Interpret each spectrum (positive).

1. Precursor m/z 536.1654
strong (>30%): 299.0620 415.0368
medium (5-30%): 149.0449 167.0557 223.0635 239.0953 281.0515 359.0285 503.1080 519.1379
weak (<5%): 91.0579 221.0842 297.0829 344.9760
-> Unassigned. Observed at 1165 s.

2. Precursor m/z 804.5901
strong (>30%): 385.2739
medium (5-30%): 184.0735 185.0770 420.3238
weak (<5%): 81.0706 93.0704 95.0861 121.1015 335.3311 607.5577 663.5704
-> Ion formula C47H83NO7P+; adduct and structure open. Likely class: Glycerophospholipids. Estimated probability 1.00. Observed at 1168 s.
Fragment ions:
- m/z 335.3311 C23H43O+
- m/z 385.2739 C25H37O3+
- m/z 420.3238 C22H47NO4P+

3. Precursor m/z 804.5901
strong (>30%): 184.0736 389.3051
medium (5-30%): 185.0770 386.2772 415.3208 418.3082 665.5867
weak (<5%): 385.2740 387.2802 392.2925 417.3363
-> Ion formula C47H83NO7P+; adduct and structure open. Likely class: Glycerophospholipids. Estimated probability 0.97. Observed at 1169 s.
Fragment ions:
- m/z 389.3051 C25H41O3+
- m/z 415.3208 C27H43O3+
- m/z 418.3082 C22H45NO4P+
- m/z 665.5867 C45H77O3+

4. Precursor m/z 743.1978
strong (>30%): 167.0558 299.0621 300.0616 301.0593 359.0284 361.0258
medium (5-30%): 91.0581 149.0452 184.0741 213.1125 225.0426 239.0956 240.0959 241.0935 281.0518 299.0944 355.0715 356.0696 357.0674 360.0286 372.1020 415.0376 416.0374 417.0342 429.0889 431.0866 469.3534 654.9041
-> No annotation. Observed at 1174 s.

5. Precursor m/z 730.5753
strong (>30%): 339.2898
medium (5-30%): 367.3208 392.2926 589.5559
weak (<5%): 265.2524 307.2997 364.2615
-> C41H81NO7P+; most likely C41H80NO7P as [M+H]+. No structure assigned. Likely class: Glycerophospholipids. Estimated probability 0.97. Observed at 1175 s.
Fragment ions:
- m/z 307.2997 C21H39O+
- m/z 339.2898 C21H39O3+
- m/z 367.3208 C23H43O3+
- m/z 392.2926 C20H43NO4P+
- m/z 589.5559 C39H73O3+

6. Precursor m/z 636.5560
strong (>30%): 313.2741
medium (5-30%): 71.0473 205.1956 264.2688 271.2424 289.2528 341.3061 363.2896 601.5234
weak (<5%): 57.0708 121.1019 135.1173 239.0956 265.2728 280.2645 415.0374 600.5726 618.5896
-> [M+NH4]+ of DG 16:0_20:3, C39H70O5 (rule-based lipid annotation). Double-bond positions are not determined. Observed at 1176 s.
Fragment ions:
- m/z 205.1956 C15H25+
- m/z 264.2688 C18H34N+
- m/z 271.2424 C20H31+
- m/z 280.2645 C18H34NO+
- m/z 289.2528 C20H33O+
- m/z 313.2741 C19H37O3+
- m/z 341.3061 C21H41O3+
- m/z 363.2896 C23H39O3+

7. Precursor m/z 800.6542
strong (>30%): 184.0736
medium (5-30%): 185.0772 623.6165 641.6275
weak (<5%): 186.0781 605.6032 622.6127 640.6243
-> Level 3: PC O-38:2 | C46H90NO7P | [M+H]+. Observed at 1176 s.

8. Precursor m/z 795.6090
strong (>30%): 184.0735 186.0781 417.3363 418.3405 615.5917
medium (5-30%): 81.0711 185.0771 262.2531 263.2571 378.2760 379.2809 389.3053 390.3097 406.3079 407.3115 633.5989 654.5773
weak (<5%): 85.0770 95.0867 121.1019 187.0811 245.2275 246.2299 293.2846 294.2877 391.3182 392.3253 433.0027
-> Unknown. Observed at 1178 s.

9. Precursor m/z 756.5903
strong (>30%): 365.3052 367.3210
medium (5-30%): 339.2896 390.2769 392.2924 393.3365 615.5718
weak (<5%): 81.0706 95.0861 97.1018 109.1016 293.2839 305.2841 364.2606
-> C43H83NO7P+; most likely C43H82NO7P as [M+H]+. No structure assigned. Estimated probability 0.93. Observed at 1179 s.
Fragment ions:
- m/z 339.2896 C21H39O3+
- m/z 365.3052 C23H41O3+
- m/z 367.3210 C23H43O3+
- m/z 390.2769 C20H41NO4P+
- m/z 392.2924 C20H43NO4P+
- m/z 393.3365 C25H45O3+
- m/z 615.5718 C41H75O3+

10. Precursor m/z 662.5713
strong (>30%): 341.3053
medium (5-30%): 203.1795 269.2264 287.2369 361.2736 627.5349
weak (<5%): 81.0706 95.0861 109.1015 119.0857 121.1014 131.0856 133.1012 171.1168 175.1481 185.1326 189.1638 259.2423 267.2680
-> diacylglycerol; DG 18:0_20:4; C41H72O5; [M+NH4]+. Chain lengths come from the fragments; sn-positions and double-bond positions are open. Observed at 1183 s.
Fragment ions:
- m/z 189.1638 C14H21+
- m/z 203.1795 C15H23+
- m/z 269.2264 C20H29+
- m/z 287.2369 C20H31O+
- m/z 341.3053 C21H41O3+
- m/z 361.2736 C23H37O3+
- m/z 627.5349 C41H71O4+ loss of H2O + NH3

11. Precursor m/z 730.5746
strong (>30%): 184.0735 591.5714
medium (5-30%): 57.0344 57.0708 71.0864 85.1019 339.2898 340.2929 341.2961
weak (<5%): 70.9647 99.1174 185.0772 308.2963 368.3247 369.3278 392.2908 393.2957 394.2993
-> Ion formula C41H81NO7P+; adduct and structure open. Likely class: Glycerophospholipids. Estimated probability 0.98. Observed at 1184 s.
Fragment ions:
- m/z 57.0344 C3H5O+
- m/z 57.0708 C4H9+
- m/z 71.0864 C5H11+
- m/z 85.1019 C6H13+
- m/z 339.2898 C21H39O3+
- m/z 591.5714 C39H75O3+

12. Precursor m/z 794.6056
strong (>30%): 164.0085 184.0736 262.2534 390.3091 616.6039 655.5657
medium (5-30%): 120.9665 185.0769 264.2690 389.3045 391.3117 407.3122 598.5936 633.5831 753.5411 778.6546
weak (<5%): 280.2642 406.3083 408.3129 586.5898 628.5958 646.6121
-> Lipid: PC O-38:5 (C46H84NO7P, [M+H]+). Observed at 1186 s.
Fragment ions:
- m/z 262.2534 C18H32N+
- m/z 264.2690 C18H34N+
- m/z 389.3045 C25H41O3+
- m/z 406.3083 C21H45NO4P+
- m/z 598.5936 C41H76NO+
- m/z 616.6039 C41H78NO2+
- m/z 633.5831 C41H77O4+
- m/z 655.5657 C43H75O4+

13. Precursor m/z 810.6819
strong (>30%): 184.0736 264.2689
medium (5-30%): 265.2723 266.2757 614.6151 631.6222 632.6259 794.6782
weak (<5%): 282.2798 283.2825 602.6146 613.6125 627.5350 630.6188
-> Head-group and chain ions give hexosylceramide: HexCer 18:1;O2/24:1, C48H91NO8, [M+H]+. Double-bond positions are not determined. Observed at 1187 s.
Fragment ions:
- m/z 264.2689 C18H34N+
- m/z 632.6259 C46H80+•

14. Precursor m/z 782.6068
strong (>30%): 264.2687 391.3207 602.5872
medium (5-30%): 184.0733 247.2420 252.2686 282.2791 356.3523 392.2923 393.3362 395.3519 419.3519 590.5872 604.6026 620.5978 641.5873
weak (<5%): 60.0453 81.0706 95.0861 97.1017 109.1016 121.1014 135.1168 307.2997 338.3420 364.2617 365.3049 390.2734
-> Ion formula C45H85NO7P+; adduct and structure open. Estimated probability 0.91. Observed at 1188 s.
Fragment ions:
- m/z 81.0706 C6H9+
- m/z 95.0861 C7H11+
- m/z 247.2420 C18H31+
- m/z 252.2686 C17H34N+
- m/z 264.2687 C18H34N+
- m/z 282.2791 C18H36NO+
- m/z 307.2997 C21H39O+
- m/z 356.3523 C22H46NO2+
- m/z 391.3207 C25H43O3+
- m/z 392.2923 C20H43NO4P+
- m/z 393.3362 C25H45O3+
- m/z 395.3519 C25H47O3+
- m/z 419.3519 C27H47O3+
- m/z 590.5872 C39H76NO2+
- m/z 602.5872 C40H76NO2+
- m/z 604.6026 C40H78NO2+
- m/z 620.5978 C40H78NO3+
- m/z 641.5873 C43H77O3+

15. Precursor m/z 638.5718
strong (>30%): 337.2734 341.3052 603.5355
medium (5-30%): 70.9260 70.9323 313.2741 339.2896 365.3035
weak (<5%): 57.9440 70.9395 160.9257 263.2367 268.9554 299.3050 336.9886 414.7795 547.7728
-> Lipid: DG 18:0_18:2 (C39H72O5, [M+NH4]+). Observed at 1194 s.
Fragment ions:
- m/z 313.2741 C19H37O3+
- m/z 337.2734 C21H37O3+
- m/z 339.2896 C21H39O3+
- m/z 341.3052 C21H41O3+
- m/z 603.5355 C39H71O4+ loss of H2O + NH3

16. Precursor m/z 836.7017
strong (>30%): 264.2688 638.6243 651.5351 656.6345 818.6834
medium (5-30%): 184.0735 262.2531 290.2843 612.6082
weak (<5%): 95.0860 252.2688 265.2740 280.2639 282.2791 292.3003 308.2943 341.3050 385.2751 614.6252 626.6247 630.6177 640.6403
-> HexCer 18:1;O2/26:2, C50H93NO8, [M+H]+; hexosylceramide by its class-specific fragments. Double-bond positions are not determined. Observed at 1196 s.
Fragment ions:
- m/z 262.2531 C18H32N+
- m/z 264.2688 C18H34N+
- m/z 282.2791 C18H36NO+
- m/z 290.2843 C20H36N+
- m/z 612.6082 C42H78NO+
- m/z 626.6247 C43H80NO+
- m/z 630.6177 C42H80NO2+
- m/z 638.6243 C44H80NO+
- m/z 640.6403 C44H82NO+
- m/z 656.6345 C44H82NO2+

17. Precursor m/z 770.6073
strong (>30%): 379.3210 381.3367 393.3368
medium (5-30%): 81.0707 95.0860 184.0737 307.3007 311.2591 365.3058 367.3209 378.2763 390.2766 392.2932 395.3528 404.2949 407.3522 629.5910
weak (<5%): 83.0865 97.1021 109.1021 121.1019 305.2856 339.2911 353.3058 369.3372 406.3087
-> Ion formula C44H85NO7P+; adduct and structure open. Likely class: Glycerophospholipids. Estimated probability 0.99. Observed at 1200 s.
Fragment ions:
- m/z 81.0707 C6H9+
- m/z 95.0860 C7H11+
- m/z 109.1021 C8H13+
- m/z 307.3007 C21H39O+
- m/z 311.2591 C19H35O3+
- m/z 353.3058 C22H41O3+
- m/z 365.3058 C23H41O3+
- m/z 367.3209 C23H43O3+
- m/z 369.3372 C23H45O3+
- m/z 378.2763 C19H41NO4P+
- m/z 379.3210 C24H43O3+
- m/z 381.3367 C24H45O3+
- m/z 390.2766 C20H41NO4P+
- m/z 392.2932 C20H43NO4P+
- m/z 393.3368 C25H45O3+
- m/z 395.3528 C25H47O3+
- m/z 404.2949 C28H38NO+
- m/z 406.3087 C21H45NO4P+
- m/z 407.3522 C26H47O3+

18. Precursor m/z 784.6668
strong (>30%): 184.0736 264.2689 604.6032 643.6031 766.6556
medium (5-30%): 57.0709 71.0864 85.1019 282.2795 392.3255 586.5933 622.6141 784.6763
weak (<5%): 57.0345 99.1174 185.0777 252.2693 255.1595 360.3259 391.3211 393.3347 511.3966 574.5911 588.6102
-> HexCer 18:1;O2/22:0, C46H89NO8, [M+H]+; hexosylceramide by its class-specific fragments. Double-bond positions are not determined. Observed at 1200 s.
Fragment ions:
- m/z 57.0709 C4H9+
- m/z 71.0864 C5H11+
- m/z 85.1019 C6H13+
- m/z 264.2689 C18H34N+
- m/z 282.2795 C18H36NO+
- m/z 586.5933 C40H76NO+
- m/z 588.6102 C40H78NO+
- m/z 604.6032 C40H78NO2+
- m/z 622.6141 C40H80NO3+
- m/z 643.6031 C43H79O3+
- m/z 766.6556 C46H88NO7+ loss of H2O

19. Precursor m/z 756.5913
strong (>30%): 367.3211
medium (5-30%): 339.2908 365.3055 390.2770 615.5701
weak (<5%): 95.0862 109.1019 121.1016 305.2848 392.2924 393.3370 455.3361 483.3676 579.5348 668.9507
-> C43H83NO7P+; most likely C43H82NO7P as [M+H]+. No structure assigned. Likely class: Glycerophospholipids. Estimated probability 0.92. Observed at 1202 s.
Fragment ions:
- m/z 339.2908 C21H39O3+
- m/z 365.3055 C23H41O3+
- m/z 367.3211 C23H43O3+
- m/z 390.2770 C20H41NO4P+
- m/z 392.2924 C20H43NO4P+
- m/z 615.5701 C41H75O3+

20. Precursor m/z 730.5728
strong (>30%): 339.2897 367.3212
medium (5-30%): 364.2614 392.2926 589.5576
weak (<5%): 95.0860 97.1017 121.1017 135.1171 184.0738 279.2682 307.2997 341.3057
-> C41H81NO7P+; most likely C41H80NO7P as [M+H]+. No structure assigned. Likely class: Glycerophospholipids. Estimated probability 0.95. Observed at 1206 s.
Fragment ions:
- m/z 307.2997 C21H39O+
- m/z 339.2897 C21H39O3+
- m/z 364.2614 C18H39NO4P+
- m/z 367.3212 C23H43O3+
- m/z 392.2926 C20H43NO4P+
- m/z 589.5576 C39H73O3+

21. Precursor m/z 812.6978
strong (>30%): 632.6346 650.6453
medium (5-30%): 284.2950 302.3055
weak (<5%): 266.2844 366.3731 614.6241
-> C48H94NO8+; most likely C48H93NO8 as [M+H]+. No structure assigned. Likely class: Sphingolipids. Estimated probability 0.97. Observed at 1207 s.
Fragment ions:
- m/z 284.2950 C18H38NO+
- m/z 302.3055 C18H40NO2+
- m/z 632.6346 C42H82NO2+
- m/z 650.6453 C42H84NO3+

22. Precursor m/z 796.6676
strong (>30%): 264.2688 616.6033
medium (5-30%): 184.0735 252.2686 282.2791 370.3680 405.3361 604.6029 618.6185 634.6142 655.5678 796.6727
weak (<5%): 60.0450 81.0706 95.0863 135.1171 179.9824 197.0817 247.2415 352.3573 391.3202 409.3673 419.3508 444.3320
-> hexosylceramide; HexCer 18:1;O2/23:1; C47H89NO8; [M+H]+. Double-bond positions are not determined. Observed at 1208 s.
Fragment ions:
- m/z 247.2415 C18H31+
- m/z 252.2686 C17H34N+
- m/z 264.2688 C18H34N+
- m/z 282.2791 C18H36NO+
- m/z 370.3680 C23H48NO2+
- m/z 391.3202 C25H43O3+
- m/z 405.3361 C26H45O3+
- m/z 604.6029 C40H78NO2+
- m/z 616.6033 C41H78NO2+
- m/z 618.6185 C41H80NO2+
- m/z 634.6142 C41H80NO3+
- m/z 796.6727 C47H90NO8+ precursor

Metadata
Sample origin: Mus musculus
Mass spectrometer: Q Exactive
Study design: LC-MS/MS data from mouse whole brain lipid extracts and lipid standard mixes were acquired to support FDR-controlled metabolite annotation for imaging mass spectrometry. The runs differ mainly in collision energy and sample type (brain extract vs standard mix).
Material: whole brain
Extract: chloroform lipid extract, 3x diluted
Genotype: wild type
Title: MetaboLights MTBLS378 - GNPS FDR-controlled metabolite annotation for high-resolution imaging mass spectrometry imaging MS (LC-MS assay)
